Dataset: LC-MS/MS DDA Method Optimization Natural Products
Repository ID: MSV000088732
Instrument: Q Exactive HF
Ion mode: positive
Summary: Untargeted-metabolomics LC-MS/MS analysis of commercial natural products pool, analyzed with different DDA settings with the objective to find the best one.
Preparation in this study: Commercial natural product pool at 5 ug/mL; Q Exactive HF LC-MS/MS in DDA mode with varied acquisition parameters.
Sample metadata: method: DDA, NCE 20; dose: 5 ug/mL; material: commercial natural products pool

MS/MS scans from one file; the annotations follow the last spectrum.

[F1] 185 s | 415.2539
89.0602; 9999 "C4H9O2+ from *CCOCCO" | 133.0861; 8627 "C6H13O3+ from *CCOCCOCCO" | 177.1121; 2353 "C8H17O4+ from *CCOCCOCCOCCO" |
217.8435; 1589 | 87.0444; 751 "C4H7O2+" | 303.3392; 506 |
327.2039; 318
[F2] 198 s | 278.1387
278.1388; 9999 "C15H20NO4+ precursor" | 111.0445; 2135 "C6H7O2+" | 260.1284; 1904 "C15H18NO3+ loss of H2O" |
232.1336; 373 "C14H18NO2+ loss of CH2O2" | 250.1437; 358 "C14H20NO3+ loss of CO" | 242.1174; 357 "C15H16NO2+ loss of 2 H2O" |
234.1503; 194 | 234.0451; 153 | 124.0767; 120 "C7H10NO+" |
261.1103; 115 | 179.8514; 94 | 145.1735; 83 |
148.8544; 80
[F3] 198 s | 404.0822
294.0097; 9999 "C8H8NO11+" | 250.0196; 6645 "C7H8NO9+" | 386.0723; 2179 "C15H16NO11+ loss of H2O" |
368.0616; 2009 "C15H14NO10+ loss of 2 H2O" | 342.0812; 1719 "C14H16NO9+ loss of CH2O3" | 222.0244; 1510 "C6H8NO8+" |
340.0659; 1372 "C14H14NO9+ loss of CH2O2 + H2O" | 275.9992; 1284 "C8H6NO10+" | 294.0464; 1142 "C9H12NO10+" |
314.0880; 1039 "C13H16NO8+ loss of C2H2O4" | 272.9561; 673 | 266.0125; 651 |
284.8169; 581 | 178.1698; 541 | 114.8928; 506

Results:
F1 (415.2539): Best structure, with high confidence: Nonaethylene glycol, OCCOCCOCCOCCOCCOCCOCCOCCOCCO (C18H38O10, [M+H]+). Class: Organooxygen compounds.
Possible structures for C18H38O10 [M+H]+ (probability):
Nonaethylene glycol, OCCOCCOCCOCCOCCOCCOCCOCCOCCO: 91%
not listed: 9%
F2 (278.1387): The ion is C15H20NO4+.
F3 (404.0822): Formula only (level 4): ion C15H18NO12+; adduct uncertain.
